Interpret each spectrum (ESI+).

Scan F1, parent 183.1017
(123.0805) 100 <C8H11O+ loss of C2H4O2>
(165.0911) 42 <C10H13O2+ loss of H2O>
(95.0856) 39 <C7H11+ loss of C3H4O3>
(137.0962) 29 <C9H13O+ loss of CH2O2>
(183.1015) 22 <C10H15O3+ (precursor)>
(111.0441) 18 <C6H7O2+ loss of C4H8O>
(119.0856) 15 <C9H11+ loss of CH2O2 + H2O>
(99.0441) 13 <C5H7O2+ loss of C5H8O>
(81.0701) 12 <C6H9+ loss of C4H6O3>
(125.0597) 12 <C7H9O2+ loss of C3H6O>
(113.9638) 11
(147.0805) 11 <C10H11O+ loss of 2 H2O>
(109.1013) 10 <C8H13+ loss of C2H2O3>
(97.0648) 9 <C6H9O+ loss of C4H6O2>
(93.0699) 9 <C7H9+ loss of C3H6O3>
(121.1012) 8
(109.0649) 7 <C7H9O+ loss of C3H6O2>
(141.0910) 6 <C8H13O2+ loss of C2H2O>
Interpretation: Ion C10H15O3+, likely [M+H]+ of C10H14O3; structure open. It comes off at 290 s.

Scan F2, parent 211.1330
(149.0599) 100 <C9H9O2+ loss of C3H10O>
(193.1224) 99 <C12H17O2+ loss of H2O>
(151.1119) 96 <C10H15O+ loss of C2H4O2>
(175.1119) 88 <C12H15O+ loss of 2 H2O>
(147.1169) 63 <C11H15+ loss of CH2O2 + H2O>
(133.1013) 59 <C10H13+ loss of C2H6O3>
(95.0856) 54 <C7H11+ loss of C5H8O3>
(105.0336) 51 <C7H5O+ loss of C5H14O2>
(135.0805) 47 <C9H11O+ loss of C3H8O2>
(107.0856) 39 <C8H11+ loss of C4H8O3>
(123.0805) 38 <C8H11O+ loss of C4H8O2>
(211.1322) 38 <C12H19O3+ (precursor)>
(109.0649) 34 <C7H9O+ loss of C5H10O2>
(119.0856) 34 <C9H11+ loss of C3H8O3>
(165.0911) 33 <C10H13O2+ loss of C2H6O>
(105.0699) 31 <C8H9+ loss of C4H10O3>
(151.0757) 30 <C9H11O2+ loss of C3H8O>
(93.0699) 28 <C7H9+ loss of C5H10O3>
Interpretation: The ion is C12H19O3+. It comes off at 291 s.

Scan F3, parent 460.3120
(89.0598) 100 <C4H9O2+>
(133.0860) 72 <C6H13O3+>
(443.2855) 52 <C20H43O10+ loss of NH3>
(99.0805) 41 <C6H11O+>
(143.1068) 24 <C8H15O2+>
(87.0442) 20 <C4H7O2+>
(81.0701) 17 <C6H9+>
(177.1123) 15 <C8H17O4+>
(239.1493) 11 <C10H23O6+>
(187.1328) 10 <C10H19O3+>
(283.1757) 10 <C12H27O7+ loss of C8H19NO3>
(107.0704) 5 <C4H11O3+>
(425.2740) 4
(131.0707) 4
(85.0649) 3
(83.0858) 3
(195.1236) 3
(221.1395) 2
Interpretation: Ion C20H46NO10+, likely [M+NH4]+ of C20H42O10; structure open. It comes off at 294 s.

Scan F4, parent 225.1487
(99.0441) 100 <C5H7O2+ loss of C8H14O>
(97.0649) 31 <C6H9O+ loss of C7H12O2>
(207.1381) 19 <C13H19O2+ loss of H2O>
(149.0962) 14 <C10H13O+ loss of C3H8O2>
(165.0910) 9 <C10H13O2+ loss of C3H8O>
(225.1468) 9 <C13H21O3+ (precursor)>
(123.0805) 8 <C8H11O+ loss of C5H10O2>
(109.1012) 8 <C8H13+ loss of C5H8O3>
(107.0855) 8 <C8H11+ loss of C5H10O3>
(137.0962) 8 <C9H13O+ loss of C4H8O2>
(109.0648) 8 <C7H9O+ loss of C6H12O2>
(119.0856) 7 <C9H11+ loss of C4H10O3>
(189.1277) 7 <C13H17O+ loss of 2 H2O>
(95.0492) 7 <C6H7O+ loss of C7H14O2>
(167.1067) 7 <C10H15O2+ loss of C3H6O>
(111.0805) 6 <C7H11O+ loss of C6H10O2>
(121.1013) 6
(179.1066) 6 <C11H15O2+ loss of C2H6O>
Interpretation: Ion C13H21O3+, likely [M+H]+ of C13H20O3; structure open. It comes off at 295 s.

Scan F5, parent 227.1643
(109.1012) 100 <C8H13+ loss of C5H10O3>
(127.1118) 31 <C8H15O+ loss of C5H8O2>
(123.0805) 28 <C8H11O+ loss of C5H12O2>
(151.1118) 24 <C10H15O+ loss of C3H8O2>
(209.1528) 18 <C13H21O2+ loss of H2O>
(125.0962) 13 <C8H13O+ loss of C5H10O2>
(149.1326) 12 <C11H17+ loss of C2H6O3>
(99.0441) 11 <C5H7O2+ loss of C8H16O>
(133.1012) 11 <C10H13+ loss of C3H10O3>
(191.1431) 10 <C13H19O+ loss of 2 H2O>
(107.0856) 10 <C8H11+ loss of C5H12O3>
(121.1012) 9
(173.1326) 9 <C13H17+ loss of 3 H2O>
(93.0699) 8 <C7H9+ loss of C6H14O3>
(127.0755) 8 <C7H11O2+ loss of C6H12O>
(99.0805) 8 <C6H11O+ loss of C7H12O2>
(100.1121) 7
(167.1431) 7 <C11H19O+ loss of C2H4O2>
Interpretation: The ion is C13H23O3+. It comes off at 295 s.

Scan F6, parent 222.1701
(103.0754) 100 <C5H11O2+ loss of C5H13NO2>
(87.0442) 33 <C4H7O2+ loss of C6H17NO2>
(147.1016) 17 <C7H15O3+ loss of C3H9NO>
(89.0598) 16 <C4H9O2+ loss of C6H15NO2>
(129.0910) 14 <C7H13O2+ loss of C3H11NO2>
(133.0860) 12 <C6H13O3+ loss of C4H11NO>
(205.1436) 9 <C10H21O4+ loss of NH3>
(85.0649) 8 <C5H9O+ loss of C5H15NO3>
Interpretation: The ion is C10H24NO4+. It comes off at 296 s.

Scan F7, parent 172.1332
(95.0856) 100 <C7H11+ loss of C2H7NO2>
(109.1012) 47 <C8H13+ loss of CH5NO2>
(123.0805) 36 <C8H11O+ loss of CH7NO>
(172.1335) 26 <C9H18NO2+ (precursor)>
(81.0701) 23 <C6H9+ loss of C3H9NO2>
(140.1069) 13 <C8H14NO+ loss of CH4O>
(155.1068) 10 <C9H15O2+ loss of NH3>
(98.0965) 9 <C6H12N+ loss of C3H6O2>
(148.9771) 9
(130.9665) 8
(102.0914) 6 <C5H12NO+ loss of C4H6O>
(79.0545) 6 <C6H7+ loss of C3H11NO2>
(120.0808) 4 <C8H10N+ loss of CH8O2>
(97.1013) 4 <C7H13+ loss of C2H5NO2>
(86.0965) 4
(157.0887) 4
(93.0699) 3
(137.0961) 3
Interpretation: The ion is C9H18NO2+. It comes off at 297 s.

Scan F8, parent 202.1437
(184.1333) 100 <C10H18NO2+ loss of H2O>
(167.1068) 85 <C10H15O2+ loss of H2O + NH3>
(121.1012) 59
(149.0962) 51 <C10H13O+ loss of 2 H2O + NH3>
(139.1118) 37 <C9H15O+ loss of CH5NO2>
(107.0855) 27 <C8H11+ loss of C2H9NO3>
(185.1173) 25 <C10H17O3+ loss of NH3>
(138.1278) 22 <C9H16N+ loss of CH2O2 + H2O>
(93.0699) 14 <C7H9+ loss of C3H11NO3>
(166.1227) 14 <C10H16NO+ loss of 2 H2O>
(156.1384) 14 <C9H18NO+ loss of CH2O2>
(81.0701) 11 <C6H9+ loss of C4H11NO3>
(125.0962) 10 <C8H13O+ loss of C2H7NO2>
(97.1012) 10 <C7H13+ loss of C3H7NO3>
(131.0856) 9 <C10H11+ loss of H9NO3>
(79.0545) 7 <C6H7+ loss of C4H13NO3>
(95.0855) 6 <C7H11+ loss of C3H9NO3>
(97.0648) 6 <C6H9O+ loss of C4H11NO2>
Interpretation: The ion is C10H20NO3+. It comes off at 299 s.

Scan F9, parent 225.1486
(99.0441) 100 <C5H7O2+ loss of C8H14O>
(207.1380) 45 <C13H19O2+ loss of H2O>
(149.0961) 39 <C10H13O+ loss of C3H8O2>
(107.0855) 33 <C8H11+ loss of C5H10O3>
(97.0648) 32 <C6H9O+ loss of C7H12O2>
(167.1067) 32 <C10H15O2+ loss of C3H6O>
(225.1490) 27 <C13H21O3+ (precursor)>
(207.1019) 24
(109.0649) 24 <C7H9O+ loss of C6H12O2>
(93.0700) 22 <C7H9+ loss of C6H12O3>
(189.1274) 21 <C13H17O+ loss of 2 H2O>
(133.1012) 20 <C10H13+ loss of C3H8O3>
(119.0856) 20 <C9H11+ loss of C4H10O3>
(179.1067) 20 <C11H15O2+ loss of C2H6O>
(121.1013) 19
(123.0804) 19 <C8H11O+ loss of C5H10O2>
(165.0912) 17 <C10H13O2+ loss of C3H8O>
(147.1168) 16 <C11H15+ loss of C2H6O3>
Interpretation: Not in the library, but it fragments like 7-methylidene-10-oxo-4-propan-2-ylundec-5-enoic acid (C=C(C=CC(CCC(=O)O)C(C)C)CCC(C)=O) offset by -28.0313 = -C2H4. Ion C13H21O3+, neutral C13H20O3. The scaffold is a hypothesis. It comes off at 302 s.

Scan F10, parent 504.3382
(89.0598) 100 <C4H9O2+>
(133.0860) 62 <C6H13O3+>
(99.0805) 36 <C6H11O+>
(487.3116) 35 <C22H47O11+ loss of NH3>
(143.1067) 22 <C8H15O2+>
(87.0442) 20 <C4H7O2+>
(177.1122) 16 <C8H17O4+>
(81.0701) 16 <C6H9+>
(187.1330) 10 <C10H19O3+>
(283.1754) 9 <C12H27O7+>
(327.2019) 5 <C14H31O8+ loss of C8H19NO3>
(131.0706) 4 <C6H11O3+>
(107.0707) 4
(85.0648) 3
(141.0911) 3
(221.1389) 3
(469.3022) 2
(99.0441) 2
Interpretation: Ion C22H50NO11+, likely [M+NH4]+ of C22H46O11; structure open. It comes off at 303 s.

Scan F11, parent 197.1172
(179.1067) 100 <C11H15O2+ loss of H2O>
(197.1172) 83 <C11H17O3+ (precursor)>
(135.1169) 44 <C10H15+ loss of CH2O3>
(133.1013) 39 <C10H13+ loss of CH2O2 + H2O>
(107.0856) 36 <C8H11+ loss of C3H6O3>
(153.0911) 33 <C9H13O2+ loss of C2H4O>
(161.0962) 32 <C11H13O+ loss of 2 H2O>
(137.0962) 23 <C9H13O+ loss of C2H4O2>
(93.0699) 19 <C7H9+ loss of C4H8O3>
(109.0649) 18 <C7H9O+ loss of C4H8O2>
(119.0855) 17 <C9H11+ loss of C2H6O3>
(95.0493) 15 <C6H7O+ loss of C5H10O2>
(151.1118) 14 <C10H15O+ loss of CH2O2>
(109.1013) 14 <C8H13+ loss of C3H4O3>
(95.0856) 13 <C7H11+ loss of C4H6O3>
(123.0804) 11 <C8H11O+ loss of C3H6O2>
(121.0648) 10 <C8H9O+ loss of C3H8O2>
(151.0755) 10 <C9H11O2+ loss of C2H6O>
Interpretation: The ion is C11H17O3+. Likely class: Benzofurans. It comes off at 304 s.

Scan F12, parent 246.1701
(169.0860) 100 <C9H13O3+ loss of C3H11NO>
(109.0649) 70 <C7H9O+ loss of C5H15NO3>
(211.1330) 33 <C12H19O3+ loss of H2O + NH3>
(123.0804) 23 <C8H11O+ loss of C4H13NO3>
(81.0701) 17 <C6H9+ loss of C6H15NO4>
(193.1228) 14 <C12H17O2+ loss of 2 H2O + NH3>
(111.0442) 11 <C6H7O2+ loss of C6H17NO2>
(153.0911) 10 <C9H13O2+ loss of C3H11NO2>
(127.0752) 9 <C7H11O2+ loss of C5H13NO2>
(229.1072) 9
(99.0441) 8 <C5H7O2+ loss of C7H17NO2>
(97.0648) 8 <C6H9O+ loss of C6H15NO3>
(141.0908) 8 <C8H13O2+ loss of C4H11NO2>
(151.1115) 7 <C10H15O+ loss of C2H9NO3>
(155.0703) 7
(107.0856) 7 <C8H11+ loss of C4H13NO4>
(123.1168) 6 <C9H15+ loss of C3H9NO4>
(95.0856) 6 <C7H11+ loss of C5H13NO4>
Interpretation: The ion is C12H24NO4+. It comes off at 305 s.

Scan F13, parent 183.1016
(95.0855) 100 <C7H11+ loss of C3H4O3>
(123.0804) 96 <C8H11O+ loss of C2H4O2>
(165.0911) 63 <C10H13O2+ loss of H2O>
(137.0961) 52 <C9H13O+ loss of CH2O2>
(183.1015) 49 <C10H15O3+ (precursor)>
(119.0856) 45 <C9H11+ loss of CH2O2 + H2O>
(113.9637) 41
(109.0649) 36 <C7H9O+ loss of C3H6O2>
(97.0648) 33 <C6H9O+ loss of C4H6O2>
(93.0699) 32 <C7H9+ loss of C3H6O3>
(125.0597) 32 <C7H9O2+ loss of C3H6O>
(81.0700) 29 <C6H9+ loss of C4H6O3>
(85.0649) 24 <C5H9O+ loss of C5H6O2>
(147.0805) 24 <C10H11O+ loss of 2 H2O>
(109.1012) 23 <C8H13+ loss of C2H2O3>
(105.0699) 22 <C8H9+ loss of C2H6O3>
(99.0441) 20 <C5H7O2+ loss of C5H8O>
(95.0491) 20 <C6H7O+ loss of C4H8O2>
Interpretation: The ion is C10H15O3+. It comes off at 306 s.

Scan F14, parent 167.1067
(107.0856) 100 <C8H11+ loss of C2H4O2>
(167.1067) 90 <C10H15O2+ (precursor)>
(84.9598) 85
(109.0649) 71 <C7H9O+ loss of C3H6O>
(149.0962) 68 <C10H13O+ loss of H2O>
(121.1012) 42
(131.0856) 25 <C10H11+ loss of 2 H2O>
(102.9703) 21
(93.0700) 21 <C7H9+ loss of C3H6O2>
(79.0545) 18 <C6H7+ loss of C4H8O2>
(81.0701) 18 <C6H9+ loss of C4H6O2>
(125.0962) 17 <C8H13O+ loss of C2H2O>
(123.0805) 15 <C8H11O+ loss of C2H4O>
(85.0649) 15 <C5H9O+ loss of C5H6O>
(125.0710) 15
(91.0543) 13 <C7H7+ loss of C3H8O2>
(105.0700) 10 <C8H9+ loss of C2H6O2>
(120.9808) 10
Interpretation: The ion is C10H15O2+. May be an in-source fragment. It comes off at 307 s.

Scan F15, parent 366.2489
(167.1068) 100 <C10H15O2+ loss of C7H21NO5>
(85.0649) 59 <C5H9O+>
(95.0493) 40 <C6H7O+>
(153.0912) 31 <C9H13O2+>
(165.1126) 24 <C7H17O4+>
(121.1013) 22
(149.0961) 19 <C10H13O+>
(107.0854) 18 <C8H11+>
(185.1173) 17 <C10H17O3+ loss of C7H19NO4>
(109.0648) 16 <C7H9O+>
(103.0752) 14 <C5H11O2+>
(179.1280) 13 <C8H19O4+ loss of C9H17NO3>
(139.1115) 12 <C9H15O+>
(125.0963) 10 <C8H13O+>
(171.1018) 7 <C9H15O3+ loss of C8H21NO4>
(131.0858) 7 <C10H11+>
(133.0859) 6 <C6H13O3+>
(123.0806) 6 <C8H11O+>
Interpretation: The ion is C17H36NO7+. This ion alone may not settle the call. It comes off at 307 s.

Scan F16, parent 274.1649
(239.1279) 100 <C13H19O4+ loss of H2O + NH3>
(193.1224) 77 <C12H17O2+ loss of CH7NO3>
(113.0597) 60 <C6H9O2+ loss of C7H15NO3>
(221.1175) 57 <C13H17O3+ loss of 2 H2O + NH3>
(111.0805) 45 <C7H11O+ loss of C6H13NO4>
(211.1329) 43 <C12H19O3+ loss of CH5NO2>
(257.1386) 37 <C13H21O5+ loss of NH3>
(111.0441) 34 <C6H7O2+ loss of C7H17NO3>
(101.0598) 33 <C5H9O2+ loss of C8H15NO3>
(175.1117) 25 <C12H15O+ loss of CH9NO4>
(109.0649) 19 <C7H9O+ loss of C6H15NO4>
(151.1120) 16 <C10H15O+ loss of C3H9NO4>
(203.1067) 15 <C13H15O2+ loss of H9NO3>
(147.1168) 14 <C11H15+ loss of C2H9NO5>
(160.1333) 13 <C8H18NO2+ loss of C5H6O3>
(169.1225) 13 <C10H17O2+ loss of C3H7NO3>
(157.0861) 9 <C8H13O3+ loss of C5H11NO2>
(125.0962) 8 <C8H13O+ loss of C5H11NO4>
Interpretation: The ion is C13H24NO5+. It comes off at 307 s.

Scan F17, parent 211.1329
(149.0599) 100 <C9H9O2+ loss of C3H10O>
(193.1224) 72 <C12H17O2+ loss of H2O>
(83.0493) 60 <C5H7O+ loss of C7H12O2>
(105.0335) 58 <C7H5O+ loss of C5H14O2>
(99.0441) 43 <C5H7O2+ loss of C7H12O>
(123.0805) 41 <C8H11O+ loss of C4H8O2>
(133.1013) 38 <C10H13+ loss of C2H6O3>
(109.0649) 38 <C7H9O+ loss of C5H10O2>
(153.0911) 35 <C9H13O2+ loss of C3H6O>
(111.0805) 34 <C7H11O+ loss of C5H8O2>
(165.0910) 34 <C10H13O2+ loss of C2H6O>
(151.1117) 33 <C10H15O+ loss of C2H4O2>
(175.1118) 31 <C12H15O+ loss of 2 H2O>
(151.0755) 31 <C9H11O2+ loss of C3H8O>
(211.1320) 31 <C12H19O3+ (precursor)>
(93.0699) 29 <C7H9+ loss of C5H10O3>
(107.0857) 27 <C8H11+ loss of C4H8O3>
(95.0856) 25 <C7H11+ loss of C5H8O3>
Interpretation: The ion is C12H19O3+. It comes off at 308 s.

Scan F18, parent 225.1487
(207.1379) 100 <C13H19O2+ loss of H2O>
(99.0441) 62 <C5H7O2+ loss of C8H14O>
(149.0962) 44 <C10H13O+ loss of C3H8O2>
(167.1068) 41 <C10H15O2+ loss of C3H6O>
(97.0648) 32 <C6H9O+ loss of C7H12O2>
(225.1482) 30 <C13H21O3+ (precursor)>
(123.0805) 26 <C8H11O+ loss of C5H10O2>
(107.0855) 25 <C8H11+ loss of C5H10O3>
(189.1275) 25 <C13H17O+ loss of 2 H2O>
(121.1012) 22
(137.0963) 22 <C9H13O+ loss of C4H8O2>
(109.0649) 21 <C7H9O+ loss of C6H12O2>
(119.0856) 20 <C9H11+ loss of C4H10O3>
(93.0700) 18 <C7H9+ loss of C6H12O3>
(147.1170) 18 <C11H15+ loss of C2H6O3>
(165.0911) 17 <C10H13O2+ loss of C3H8O>
(85.0649) 17 <C5H9O+ loss of C8H12O2>
(207.1019) 16
Interpretation: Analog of 7-methylidene-10-oxo-4-propan-2-ylundec-5-enoic acid (C=C(C=CC(CCC(=O)O)C(C)C)CCC(C)=O); mass difference -28.0313, -C2H4. So [M+H]+ of C13H20O3. The scaffold is a hypothesis. It comes off at 309 s.

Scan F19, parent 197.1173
(179.1068) 100 <C11H15O2+ loss of H2O>
(153.0912) 98 <C9H13O2+ loss of C2H4O>
(137.0962) 94 <C9H13O+ loss of C2H4O2>
(197.1172) 64 <C11H17O3+ (precursor)>
(133.1013) 51 <C10H13+ loss of CH2O2 + H2O>
(161.0962) 46 <C11H13O+ loss of 2 H2O>
(119.0856) 45 <C9H11+ loss of C2H6O3>
(111.0806) 42 <C7H11O+ loss of C4H6O2>
(151.1118) 41 <C10H15O+ loss of CH2O2>
(107.0856) 37 <C8H11+ loss of C3H6O3>
(109.1013) 37 <C8H13+ loss of C3H4O3>
(109.0649) 36 <C7H9O+ loss of C4H8O2>
(95.0856) 35 <C7H11+ loss of C4H6O3>
(93.0699) 34 <C7H9+ loss of C4H8O3>
(121.0648) 27 <C8H9O+ loss of C3H8O2>
(95.0492) 24 <C6H7O+ loss of C5H10O2>
(81.0700) 24 <C6H9+ loss of C5H8O3>
(97.0649) 23 <C6H9O+ loss of C5H8O2>
Interpretation: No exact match. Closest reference: 5-(6-Methyl-6-hydroxyheptyl)furan-2(5H)-one, CC(C)(O)CCCCCC1C=CC(=O)O1 ([M+H-H2O]+ 195.1380), shifted by +1.9793 (+O -CH2). Ion formula C11H17O3+. Treat the relationship as a lead only. It comes off at 311 s.

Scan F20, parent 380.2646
(167.1068) 100 <C10H15O2+>
(85.0650) 58 <C5H9O+>
(179.1279) 37 <C8H19O4+>
(121.1013) 35
(149.0962) 21 <C10H13O+>
(107.0856) 18 <C8H11+>
(139.1119) 17 <C9H15O+>
(109.0649) 14 <C7H9O+>
(185.1174) 14 <C10H17O3+ loss of C8H21NO4>
(117.0911) 12 <C6H13O2+>
(125.0962) 10 <C8H13O+>
(131.0857) 7 <C10H11+>
(133.0858) 6 <C6H13O3+>
(95.0856) 6 <C7H11+>
(89.0598) 5 <C4H9O2+>
(93.0701) 4 <C7H9+>
(81.0701) 3
(79.0544) 3
Interpretation: Ion C18H38NO7+, likely [M+NH4]+ of C18H34O7; structure open. It comes off at 312 s.

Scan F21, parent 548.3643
(89.0598) 100 <C4H9O2+>
(133.0859) 61 <C6H13O3+>
(99.0805) 32 <C6H11O+>
(531.3370) 22 <C24H51O12+ loss of NH3>
(87.0441) 20 <C4H7O2+>
(143.1068) 17 <C8H15O2+>
(177.1120) 14 <C8H17O4+>
(81.0701) 13 <C6H9+>
(187.1328) 9 <C10H19O3+>
(327.2006) 7 <C14H31O8+>
(99.0440) 5 <C5H7O2+>
(131.0703) 4
(107.0704) 4
(141.0908) 3
(83.0856) 2
(161.1177) 2
(337.2233) 2
(371.2276) 2
Interpretation: Ion C24H54NO12+, likely [M+NH4]+ of C24H50O12; structure open. It comes off at 312 s.

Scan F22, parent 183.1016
(123.0805) 100 <C8H11O+ loss of C2H4O2>
(95.0856) 36 <C7H11+ loss of C3H4O3>
(165.0911) 29 <C10H13O2+ loss of H2O>
(119.0856) 23 <C9H11+ loss of CH2O2 + H2O>
(137.0962) 19 <C9H13O+ loss of CH2O2>
(125.0598) 14 <C7H9O2+ loss of C3H6O>
(93.0700) 13 <C7H9+ loss of C3H6O3>
(97.0649) 13 <C6H9O+ loss of C4H6O2>
(81.0701) 13 <C6H9+ loss of C4H6O3>
(183.1021) 13 <C10H15O3+ (precursor)>
(147.0805) 13 <C10H11O+ loss of 2 H2O>
(105.0700) 12 <C8H9+ loss of C2H6O3>
(109.0649) 12 <C7H9O+ loss of C3H6O2>
(123.1168) 11
(95.0492) 10 <C6H7O+ loss of C4H8O2>
(99.0441) 10 <C5H7O2+ loss of C5H8O>
(109.1013) 9 <C8H13+ loss of C2H2O3>
(113.9638) 9
Interpretation: The ion is C10H15O3+. It comes off at 314 s.

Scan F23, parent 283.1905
(283.1903) 100 <C16H27O4+ (precursor)>
(265.1799) 97 <C16H25O3+ loss of H2O>
(189.1274) 41 <C13H17O+ loss of C3H10O3>
(205.1587) 31 <C14H21O+ loss of C2H6O3>
(229.1589) 29 <C16H21O+ loss of 3 H2O>
(247.1694) 23 <C16H23O2+ loss of 2 H2O>
(171.1169) 20 <C13H15+ loss of C3H12O4>
(219.1743) 20 <C15H23O+ loss of CH2O2 + H2O>
(173.0962) 17
(121.1012) 14
(187.1481) 13 <C14H19+ loss of C2H8O4>
(211.1482) 12 <C16H19+ loss of H8O4>
(145.1012) 12 <C11H13+ loss of C5H14O4>
(149.0961) 11 <C10H13O+ loss of C6H14O3>
(201.1638) 11 <C15H21+ loss of CH6O4>
(99.0441) 10 <C5H7O2+ loss of C11H20O2>
(147.1169) 9 <C11H15+ loss of C5H12O4>
(177.1637) 8 <C13H21+ loss of C3H6O4>
Interpretation: Ion C16H27O4+, likely [M+H]+ of C16H26O4; structure open. It comes off at 315 s.

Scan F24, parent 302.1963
(267.1592) 100 <C15H23O4+ loss of H2O + NH3>
(209.1173) 71 <C12H17O3+ loss of C3H11NO2>
(249.1485) 44 <C15H21O3+ loss of 2 H2O + NH3>
(231.1380) 22 <C15H19O2+ loss of H9NO3>
(167.1067) 22 <C10H15O2+ loss of C5H13NO3>
(165.0911) 22 <C10H13O2+ loss of C5H15NO3>
(227.1279) 21 <C12H19O4+ loss of C3H9NO>
(181.1221) 18 <C11H17O2+ loss of C4H11NO3>
(119.0855) 15 <C9H11+ loss of C6H17NO5>
(191.1067) 13 <C12H15O2+ loss of C3H13NO3>
(221.1536) 13 <C14H21O2+ loss of CH7NO3>
(85.0649) 12 <C5H9O+>
(211.0966) 12
(163.1116) 12 <C11H15O+ loss of C4H13NO4>
(147.0804) 11 <C10H11O+ loss of C5H17NO4>
(193.0859) 11
(121.1012) 11
(107.0855) 10 <C8H11+ loss of C7H17NO5>
Interpretation: The ion is C15H28NO5+. It comes off at 316 s.

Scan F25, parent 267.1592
(209.1173) 100 <C12H17O3+ loss of C3H6O>
(267.1588) 43 <C15H23O4+ (precursor)>
(249.1486) 33 <C15H21O3+ loss of H2O>
(191.1067) 18 <C12H15O2+ loss of C3H8O2>
(231.1381) 15 <C15H19O2+ loss of 2 H2O>
(167.1068) 15 <C10H15O2+ loss of C5H8O2>
(149.0962) 15 <C10H13O+ loss of C5H10O3>
(121.1012) 14
(207.0996) 11
(125.0598) 11 <C7H9O2+ loss of C8H14O2>
(101.0597) 10 <C5H9O2+ loss of C10H14O2>
(189.1275) 10 <C13H17O+ loss of C2H6O3>
(107.0856) 9 <C8H11+ loss of C7H12O4>
(119.0856) 9 <C9H11+ loss of C6H12O4>
(123.0805) 9 <C8H11O+ loss of C7H12O3>
(99.0441) 8 <C5H7O2+ loss of C10H16O2>
(197.1173) 8 <C11H17O3+ loss of C4H6O>
(203.1432) 8 <C14H19O+ loss of CH2O2 + H2O>
Interpretation: The ion is C15H23O4+. It comes off at 320 s.

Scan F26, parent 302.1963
(267.1592) 100 <C15H23O4+ loss of H2O + NH3>
(209.1173) 100 <C12H17O3+ loss of C3H11NO2>
(249.1486) 66 <C15H21O3+ loss of 2 H2O + NH3>
(167.1068) 29 <C10H15O2+ loss of C5H13NO3>
(227.1278) 29 <C12H19O4+ loss of C3H9NO>
(231.1381) 25 <C15H19O2+ loss of H9NO3>
(181.1224) 21 <C11H17O2+ loss of C4H11NO3>
(165.0911) 19 <C10H13O2+ loss of C5H15NO3>
(191.1067) 17 <C12H15O2+ loss of C3H13NO3>
(85.0649) 15 <C5H9O+>
(121.1013) 15
(163.1118) 14 <C11H15O+ loss of C4H13NO4>
(99.0441) 13 <C5H7O2+>
(119.0857) 12 <C9H11+ loss of C6H17NO5>
(221.1537) 12 <C14H21O2+ loss of CH7NO3>
(193.0860) 11
(107.0856) 11 <C8H11+ loss of C7H17NO5>
(211.0966) 11
Interpretation: Ion C15H28NO5+, likely [M+NH4]+ of C15H24O5; structure open. It comes off at 321 s.

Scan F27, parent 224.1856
(89.0596) 100 <C4H9O2+ from *CCOCCO>
(151.0963) 42 <C6H15O4+ from *OCCOCCOCCO>
(133.0857) 41
(207.1588) 38 <C10H23O4+ loss of NH3>
(145.1221) 17 <C8H17O2+ from *CCOCCOCCCC>
(101.0959) 12 <C6H13O+ from *CCOCCCC>
(83.0855) 6 <C6H11+ loss of C4H15NO4>
(107.0701) 3
Interpretation: Best structure, with high confidence: Triethylene glycol monobutyl ether, CCCCOCCOCCOCCO (C10H22O4, [M+NH4]+). Likely class: Organooxygen compounds. It comes off at 322 s.
Ranked candidates for C10H22O4 [M+NH4]+: Triethylene glycol monobutyl ether, CCCCOCCOCCOCCO: 0.96; not listed: 0.04

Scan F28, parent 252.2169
(207.1592) 100 <C10H23O4+ loss of C2H7N>
(89.0598) 85 <C4H9O2+ loss of C8H21NO2>
(151.0966) 48 <C6H15O4+ loss of C6H15N>
(133.0860) 42 <C6H13O3+ loss of C6H17NO>
(145.1223) 22
(252.2169) 21 <C12H30NO4+ (precursor)>
(229.0920) 9
(101.0960) 8 <C6H13O+ loss of C6H17NO3>
(247.1035) 6
(101.0598) 5 <C5H9O2+ loss of C7H21NO2>
(83.0857) 3
(211.0807) 3
(107.0701) 2
Interpretation: Ion C12H30NO4+, likely [M+NH4]+ of C12H26O4; structure open. It comes off at 324 s.

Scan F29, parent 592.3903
(89.0598) 100 <C4H9O2+>
(133.0860) 70 <C6H13O3+>
(99.0805) 25 <C6H11O+>
(575.3639) 17 <C26H55O13+ loss of NH3>
(177.1122) 16 <C8H17O4+>
(87.0442) 15 <C4H7O2+>
(81.0701) 7 <C6H9+>
(143.1068) 7 <C8H15O2+>
(239.1489) 4 <C10H23O6+>
(131.0705) 4
(283.1757) 4
(113.0960) 3
(195.1232) 3
(231.1593) 3
(175.0964) 2
(151.0966) 2
(187.1328) 2
(327.2000) 2
Interpretation: Ion C26H58NO13+, likely [M+NH4]+ of C26H54O13; structure open. Likely class: Organooxygen compounds. It comes off at 324 s.

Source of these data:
Source given for the study: environmental samples
Acquired on: Q Exactive
Preparation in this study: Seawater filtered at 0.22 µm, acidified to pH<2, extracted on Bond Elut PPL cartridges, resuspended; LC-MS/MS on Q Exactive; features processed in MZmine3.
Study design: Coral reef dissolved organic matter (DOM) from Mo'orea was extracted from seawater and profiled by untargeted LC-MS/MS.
Method: Q Exactive LC-MS/MS, PPL extract
Setting: coral reef, Mo'orea
Material: seawater DOM (PPL extract)
Title: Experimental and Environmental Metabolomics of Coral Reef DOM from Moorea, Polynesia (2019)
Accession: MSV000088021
